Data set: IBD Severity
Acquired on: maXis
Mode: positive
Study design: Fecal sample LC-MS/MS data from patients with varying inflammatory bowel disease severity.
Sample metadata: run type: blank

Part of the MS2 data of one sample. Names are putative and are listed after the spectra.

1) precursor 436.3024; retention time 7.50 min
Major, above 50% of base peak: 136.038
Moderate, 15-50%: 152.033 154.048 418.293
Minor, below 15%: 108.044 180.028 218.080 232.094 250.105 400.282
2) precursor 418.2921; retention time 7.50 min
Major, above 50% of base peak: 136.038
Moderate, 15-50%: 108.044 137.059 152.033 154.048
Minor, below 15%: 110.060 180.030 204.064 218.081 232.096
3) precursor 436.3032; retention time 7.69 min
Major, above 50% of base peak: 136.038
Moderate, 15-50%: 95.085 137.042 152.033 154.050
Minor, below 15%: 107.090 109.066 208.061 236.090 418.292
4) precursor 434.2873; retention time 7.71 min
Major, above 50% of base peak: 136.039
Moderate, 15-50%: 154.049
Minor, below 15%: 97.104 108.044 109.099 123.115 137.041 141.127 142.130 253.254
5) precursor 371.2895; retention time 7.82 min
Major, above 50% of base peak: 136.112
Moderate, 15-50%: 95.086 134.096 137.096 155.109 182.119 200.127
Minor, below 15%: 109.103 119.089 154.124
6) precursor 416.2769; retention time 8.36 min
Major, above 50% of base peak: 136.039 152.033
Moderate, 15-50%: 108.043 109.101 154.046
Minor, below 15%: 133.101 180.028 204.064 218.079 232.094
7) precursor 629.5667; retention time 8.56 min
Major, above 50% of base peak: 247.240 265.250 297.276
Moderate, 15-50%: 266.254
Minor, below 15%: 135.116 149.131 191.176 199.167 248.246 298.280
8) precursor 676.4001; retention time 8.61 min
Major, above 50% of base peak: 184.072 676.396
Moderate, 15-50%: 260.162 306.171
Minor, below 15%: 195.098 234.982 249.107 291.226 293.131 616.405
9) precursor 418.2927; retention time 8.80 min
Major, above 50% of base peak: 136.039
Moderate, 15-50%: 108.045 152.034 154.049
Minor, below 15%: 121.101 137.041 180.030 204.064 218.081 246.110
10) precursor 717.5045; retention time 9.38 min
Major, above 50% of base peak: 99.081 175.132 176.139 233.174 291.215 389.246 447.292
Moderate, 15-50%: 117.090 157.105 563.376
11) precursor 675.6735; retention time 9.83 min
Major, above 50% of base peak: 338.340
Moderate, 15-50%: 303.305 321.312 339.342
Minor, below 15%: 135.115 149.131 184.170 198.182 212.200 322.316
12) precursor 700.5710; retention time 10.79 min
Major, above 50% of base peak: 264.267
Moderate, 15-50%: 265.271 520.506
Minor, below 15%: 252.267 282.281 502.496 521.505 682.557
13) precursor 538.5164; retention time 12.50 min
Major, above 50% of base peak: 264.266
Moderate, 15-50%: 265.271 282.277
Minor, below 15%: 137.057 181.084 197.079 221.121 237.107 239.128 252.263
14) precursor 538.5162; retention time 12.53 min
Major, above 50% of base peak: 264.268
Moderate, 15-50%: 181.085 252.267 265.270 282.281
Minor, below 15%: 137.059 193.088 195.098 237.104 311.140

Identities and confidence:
1 (436.3024): Ion formula C25H42NO5+; adduct and structure open. Class: Benzene and substituted derivatives.
Peak assignments: 418.293 C25H40NO4+ (loss of H2O) | 400.282 C25H38NO3+ (loss of 2 H2O) | 250.105 C13H16NO4+ | 232.094 C13H14NO3+ | 218.080 C12H12NO3+ | 180.028 C8H6NO4+ | 154.048 C7H8NO3+ | 152.033 C7H6NO3+ | 136.038 C7H6NO2+ | 108.044 C6H6NO+
2 (418.2921): Ion C25H40NO4+, likely [M+H]+ of C25H39NO4; structure open. Class: Benzene and substituted derivatives.
Peak assignments: 232.096 C13H14NO3+ | 218.081 C12H12NO3+ | 204.064 C11H10NO3+ | 154.048 C7H8NO3+ | 152.033 C7H6NO3+ | 137.059 C8H9O2+ | 136.038 C7H6NO2+ | 110.060 C6H8NO+ | 108.044 C6H6NO+
3 (436.3032): Ion formula C25H42NO5+; adduct and structure open.
Peak assignments: 418.292 C25H40NO4+ (loss of H2O) | 236.090 C12H14NO4+ | 208.061 C10H10NO4+ | 154.050 C7H8NO3+ | 152.033 C7H6NO3+ | 136.038 C7H6NO2+ | 95.085 C7H11+
4 (434.2873): Ion C25H40NO5+, likely [M+H]+ of C25H39NO5; structure open. Class: Benzene and substituted derivatives.
Peak assignments: 154.049 C7H8NO3+ | 141.127 C9H17O+ | 136.039 C7H6NO2+ | 123.115 C9H15+ | 109.099 C8H13+ | 108.044 C6H6NO+
5 (371.2895): Ion C20H39N2O4+, likely [M+NH4]+ of C20H35NO4; structure open. Class: Fatty Acyls.
Peak assignments: 200.127 C10H18NO3+ | 137.096 C9H13O+ | 136.112 C9H14N+ | 134.096 C9H12N+ | 95.086 C7H11+
6 (416.2769): Ion C25H38NO4+, likely [M+H]+ of C25H37NO4; structure open. Class: Benzene and substituted derivatives.
Peak assignments: 232.094 C13H14NO3+ | 218.079 C12H12NO3+ | 204.064 C11H10NO3+ | 180.028 C8H6NO4+ | 152.033 C7H6NO3+ | 136.039 C7H6NO2+ | 133.101 C10H13+ | 109.101 C8H13+ | 108.043 C6H6NO+
7 (629.5667): Ion formula C38H77O6+; adduct and structure open. Class: Fatty Acyls.
Peak assignments: 297.276 C19H37O2+ | 265.250 C18H33O+ | 247.240 C18H31+ | 199.167 C12H23O2+ | 149.131 C11H17+ | 135.116 C10H15+
8 (676.4001): No annotation.
9 (418.2927): Ion C25H40NO4+, likely [M+H]+ of C25H39NO4; structure open. Class: Benzene and substituted derivatives.
Peak assignments: 246.110 C14H16NO3+ | 218.081 C12H12NO3+ | 204.064 C11H10NO3+ | 180.030 C8H6NO4+ | 154.049 C7H8NO3+ | 152.034 C7H6NO3+ | 136.039 C7H6NO2+ | 121.101 C9H13+ | 108.045 C6H6NO+
10 (717.5045): Unknown.
11 (675.6735): Ion formula C44H87N2O2+; adduct and structure open. Class: Fatty Acyls.
Peak assignments: 338.340 C22H44NO+ | 321.312 C22H41O+ | 303.305 C22H39+ | 212.200 C13H26NO+ | 184.170 C11H22NO+ | 149.131 C11H17+ | 135.115 C10H15+
12 (700.5710): [M+H]+ of HexCer 18:1;O2/16:0, C40H77NO8 (rule-based lipid annotation). Double-bond positions are not determined.
Peak assignments: 682.557 C40H76NO7+ (loss of H2O) | 521.505 C38H65+ | 520.506 C34H66NO2+ | 502.496 C34H64NO+ | 264.267 C18H34N+ | 252.267 C17H34N+
13 (538.5164): [M+H]+ of Cer 18:1;O2/16:0, C34H67NO3 (rule-based lipid annotation).
Peak assignments: 282.277 C18H36NO+ | 264.266 C18H34N+
14 (538.5162): Lipid: Cer 18:1;O2/16:0 (C34H67NO3, [M+H]+). Double-bond positions are not determined.
Peak assignments: 264.268 C18H34N+ | 252.267 C17H34N+ | 137.059 C8H9O2+
